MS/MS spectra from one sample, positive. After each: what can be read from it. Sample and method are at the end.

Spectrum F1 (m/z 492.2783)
70.9272 3
126.1065 4
204.0653 4 (C11H10NO3+)
394.3086 24
412.3210 100 (C27H42NO2+ (loss of SO3))
492.2783 15 (C27H42NO5S+ (precursor))
Call: Composition C27H42NO5S+; not identified further. Estimated probability 0.97. Retention time: 236 s.

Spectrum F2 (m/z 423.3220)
84.0809 11 (C5H10N+)
114.1280 2 (C7H16N+)
126.1279 5 (C8H16N+)
128.0707 6 (C6H10NO2+)
130.0863 4 (C6H12NO2+)
278.2473 7 (C18H32NO+)
294.2427 13 (C18H32NO2+)
296.2591 22 (C18H34NO2+)
378.3004 30 (C23H40NO3+ (loss of CH3NO))
423.3217 100 (C24H43N2O4+ (precursor))
Call: Best ion formula, uncertain: C24H43N2O4+. Estimated probability 0.86. Retention time: 243 s.

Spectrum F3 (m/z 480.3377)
258.1279 19 (C19H16N+)
280.1943 30 (C19H24N2+•)
281.2009 20 (C19H25N2+)
301.1693 11 (C21H21N2+)
303.1864 7 (C21H23N2+)
331.2172 16 (C23H27N2+)
436.2759 10 (C30H34N3+ (loss of C3H8))
450.2924 10
451.2998 39 (C31H37N3+•)
480.3379 100 (C33H42N3+ (precursor))
Call: Ion C33H42N3+, likely [M+H]+ of C33H41N3; structure open. Estimated probability 0.95. Retention time: 243 s.
Possible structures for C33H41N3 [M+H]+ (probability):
- CCNc1ccc(C(c2ccc(N(CC)CC)cc2)c2ccc(N(CC)CC)cc2)c2ccccc12 (in silico), p=15%
- CCNc1cc(C(c2ccc(N(CC)CC)cc2)c2ccc(N(CC)CC)cc2)cc2ccccc12, p=5%
- CCN(CC)c1ccc(C(c2ccc(N(CC)CC)cc2)c2ccc(N(C)C)c3ccccc23)cc1, p=4%
- not listed, p=76%

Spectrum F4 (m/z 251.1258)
67.0545 10 (C5H7+)
69.0703 6 (C5H9+)
79.0547 8 (C6H7+)
81.0701 17 (C6H9+)
95.0854 17 (C7H11+)
121.1012 9
133.0743 7
200.1430 7
203.1275 7 (C10H19O4+ (loss of C2HNa))
251.1254 100 (C12H20NaO4+ (precursor))
Call: Composition C12H20NaO4+; not identified further. Another ion of the same compound would help confirm this. Estimated probability 0.95. Retention time: 246 s.

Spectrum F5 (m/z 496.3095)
394.3415 5
398.3421 100 (C27H44NO+ (loss of H2O4S))
416.3521 91 (C27H46NO2+ (loss of SO3))
456.8324 5
496.3079 39 (C27H46NO5S+ (precursor))
Call: Composition C27H46NO5S+; not identified further. Estimated probability 0.97. Retention time: 259 s.
Possible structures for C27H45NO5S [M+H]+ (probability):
- CC(C)CCCC(C)C1CCC2C3CC(=NO)C4=CC(OS(=O)(=O)O)CCC4(C)C3CCC12C, p=22%
- not listed, p=78%

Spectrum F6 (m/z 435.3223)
84.0809 23 (C5H10N+)
94.0653 6 (C6H8N+)
110.0711 6
276.2327 7 (C18H30NO+)
290.2119 8 (C18H28NO2+)
308.2595 8 (C19H34NO2+)
374.3044 20 (C24H40NO2+ (loss of CH3NO2))
390.3001 15 (C24H40NO3+ (loss of CH3NO))
391.3323 16 (C24H43N2O2+ (loss of CO2))
435.3221 100 (C25H43N2O4+ (precursor))
Call: Best ion formula, uncertain: C25H43N2O4+. Estimated probability 0.89. Retention time: 313 s.

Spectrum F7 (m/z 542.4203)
138.0913 57 (C8H12NO+)
156.1021 100 (C8H14NO2+)
298.7984 5
345.2081 5
524.4041 8
542.4207 50 (C34H56NO4+ (precursor))
Call: Composition C34H56NO4+; not identified further. Estimated probability 0.90. Retention time: 323 s.
Possible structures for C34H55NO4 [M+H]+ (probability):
- CCC1CCC2C(CC3C4CCC5C(C)(C)C(OC6CN(C(=O)C(C)C)CCO6)CCC56CC46CCC23C)O1, p=11%
- not listed, p=89%

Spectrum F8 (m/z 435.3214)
84.0809 19 (C5H10N+)
276.2343 5
306.2422 7 (C19H32NO2+)
308.2578 11 (C19H34NO2+)
372.2896 6 (C24H38NO2+ (loss of CH5NO2))
374.3059 20 (C24H40NO2+ (loss of CH3NO2))
390.3017 15 (C24H40NO3+ (loss of CH3NO))
391.3322 9 (C24H43N2O2+ (loss of CO2))
418.2964 7 (C25H40NO4+ (loss of NH3))
435.3222 100 (C25H43N2O4+ (precursor))
Call: Best ion formula, uncertain: C25H43N2O4+. Estimated probability 0.89. Retention time: 346 s.

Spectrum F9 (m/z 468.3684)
145.1013 7 (C11H13+)
147.1169 4 (C11H15+)
159.1166 8 (C12H15+)
213.1641 7 (C16H21+)
227.1799 6 (C17H23+)
241.1954 5 (C18H25+)
296.2597 6
333.2409 11
397.3102 100 (C27H41O2+ (loss of H9NO3))
415.3203 32 (C27H43O3+ (loss of 2 H2O + NH3))
Call: [M+NH4]+ of trihydroxycholestanoic acid (C27H46O5); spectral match. CC(CCCC(C)C1CCC2C3C(O)CC4CC(O)CCC4(C)C3CC(O)C12C)C(=O)O. Retention time: 351 s.

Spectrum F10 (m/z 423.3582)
72.0811 95 (C4H10N+)
81.0701 11 (C6H9+)
84.0809 43 (C5H10N+)
109.1012 13 (C8H13+)
144.1022 47 (C7H14NO2+)
161.1287 19 (C7H17N2O2+)
334.3112 21 (C22H40NO+ (loss of C3H7NO2))
355.1861 21
406.3305 39 (C25H44NO3+ (loss of NH3))
423.3587 100 (C25H47N2O3+ (precursor))
Call: Ion C25H47N2O3+, likely [M+H]+ of C25H46N2O3; structure open. Estimated probability 0.90. Retention time: 355 s.

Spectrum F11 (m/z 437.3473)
70.0654 14 (C4H8N+)
81.0702 11 (C6H9+)
109.1014 10 (C8H13+)
112.0867 11 (C5H10N3+)
115.0864 9 (C5H11N2O+)
116.0706 12 (C5H10NO2+)
158.0929 26 (C6H12N3O2+)
175.1192 14 (C6H15N4O2+)
420.3203 7
437.3493 100 (C24H45N4O3+ (precursor))
Call: Ion C24H45N4O3+, likely [M+H]+ of C24H44N4O3; structure open. Class: Carboxylic acids and derivatives. Estimated probability 0.94. Retention time: 358 s.

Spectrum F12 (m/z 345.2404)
121.1009 3
177.0976 3
209.8416 4
327.2304 24 (C20H32NaO2+ (loss of H2O))
345.2402 100 (C20H34NaO3+ (precursor))
Call: Composition C20H34NaO3+; not identified further. Estimated probability 0.92. Retention time: 379 s.

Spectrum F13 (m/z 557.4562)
67.0547 18 (C5H7+)
69.0702 17 (C5H9+)
81.0700 28 (C6H9+)
95.0856 27 (C7H11+)
105.0699 18 (C8H9+)
119.0856 26 (C9H11+)
133.1012 14 (C10H13+)
161.1324 15 (C12H17+)
175.1480 16 (C13H19+)
557.4564 100 (C36H61O4+ (precursor))
Call: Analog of DG 36:6; mass difference -56.0262, -C3H4O. Likely C36H60O4, observed as [M+H]+. The formula is firmer than the structure. Retention time: 383 s.

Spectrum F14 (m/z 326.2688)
67.0546 70 (C5H7+)
71.0859 60 (C5H11+)
81.0701 100 (C6H9+)
93.0700 83 (C7H9+)
95.0856 74 (C7H11+)
107.0855 51 (C8H11+)
109.1013 48 (C8H13+)
277.2161 71
308.2584 69 (C19H34NO2+ (loss of H2O))
326.2686 91 (C19H36NO3+ (precursor))
Call: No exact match. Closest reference: FA 18:2;O ([M+H]+ 297.2424), shifted by +29.0265 (+CH3N). Likely C19H35NO3, observed as [M+H]+. The scaffold is a hypothesis. Retention time: 395 s.

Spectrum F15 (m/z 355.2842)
57.0704 30 (C4H9+)
67.0545 33 (C5H7+)
69.0702 37 (C5H9+)
71.0859 51 (C5H11+)
81.0701 64 (C6H9+)
83.0856 44 (C6H11+)
95.0856 62 (C7H11+)
97.1012 35 (C7H13+)
109.1012 33 (C8H13+)
355.2850 100 (C21H39O4+ (precursor))
Call: Composition C21H39O4+; not identified further. Estimated probability 1.00. Retention time: 408 s.

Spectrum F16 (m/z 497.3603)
51.9806 3
98.9843 18
155.0102 12
157.0151 3
173.0210 9 (C8H6NaO3+)
362.4001 4
364.7937 4
497.3625 100 (C30H50NaO4+ (precursor))
Call: Composition C30H50NaO4+; not identified further. Another ion of the same compound would help confirm this. Estimated probability 0.95. Retention time: 418 s.

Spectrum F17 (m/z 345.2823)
55.0547 17 (C4H7+)
69.0703 58 (C5H9+)
81.0700 28 (C6H9+)
83.0858 68 (C6H11+)
95.0856 39 (C7H11+)
97.1013 100 (C7H13+)
109.1012 31 (C8H13+)
111.1169 53 (C8H15+)
327.2712 24 (C20H39OS+ (loss of H2O))
345.2821 28 (C20H41O2S+ (precursor))
Call: C20H41O2S+ fits the precursor and fragments; [M+H]+ of C20H40O2S. Structure not assigned. Retention time: 424 s.

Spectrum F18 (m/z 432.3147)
56.0501 39 (C3H6N+)
57.0705 7 (C4H9+)
74.0240 50 (C2H4NO2+)
75.0266 24
102.0550 9 (C4H8NO2+)
124.0396 10 (C6H6NO2+)
149.0267 23 (C5H9O3S+)
166.0535 100 (C5H12NO3S+)
322.3126 19
368.3164 98 (C22H42NO3+ (loss of CH4OS))
Call: Ion C23H46NO4S+, likely [M+H]+ of C23H45NO4S; structure open. Estimated probability 0.99. Retention time: 448 s.
Possible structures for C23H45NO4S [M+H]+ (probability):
- 4-methylsulfinyl-2-(octadecanoylamino)butanoic acid, CCCCCCCCCCCCCCCCCC(=O)NC(CCS(C)=O)C(=O)O (in silico), p=17%
- not listed, p=83%

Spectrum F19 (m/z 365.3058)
67.0546 57 (C5H7+)
69.0704 46 (C5H9+)
71.0859 100 (C5H11+)
81.0701 60 (C6H9+)
95.0855 65 (C7H11+)
99.0806 94 (C6H11O+)
109.1013 49 (C8H13+)
135.1173 39 (C10H15+)
235.2058 49 (C16H27O+)
347.3311 55
Call: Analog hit: MG 16:1 | [M+H-H2O]+ | delta +54.0470 | +C4H6. Ion formula C23H41O3+. The formula is firmer than the structure. Retention time: 523 s.

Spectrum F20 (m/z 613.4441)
118.9109 6
277.1374 6
301.2128 25
317.2090 82 (C18H30NaO3+)
319.2239 65 (C18H32NaO3+)
335.2188 22 (C18H32NaO4+)
467.9311 7
595.4335 50 (C36H60NaO5+ (loss of H2O))
613.4455 100 (C36H62NaO6+ (precursor))
Call: Ion C36H62NaO6+, likely [M+Na]+ of C36H62O6; structure open. Estimated probability 0.95. Retention time: 527 s.

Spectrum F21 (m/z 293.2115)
67.0547 19 (C5H7+)
69.0701 6 (C5H9+)
81.0701 40 (C6H9+)
93.0699 7 (C7H9+)
95.0857 34 (C7H11+)
109.1013 17 (C8H13+)
121.1009 6
151.1116 16 (C10H15O+)
177.1271 8 (C12H17O+)
293.2112 100 (C18H29O3+ (precursor))
Call: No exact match. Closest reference: FA 17:2;O ([M+H-H2O]+ 265.2162), shifted by +27.9949 (+CO). That gives C18H29O3+. The link is tentative. Retention time: 532 s.

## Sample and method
Source given for the study: environmental samples
MS platform: Q Exactive
Method: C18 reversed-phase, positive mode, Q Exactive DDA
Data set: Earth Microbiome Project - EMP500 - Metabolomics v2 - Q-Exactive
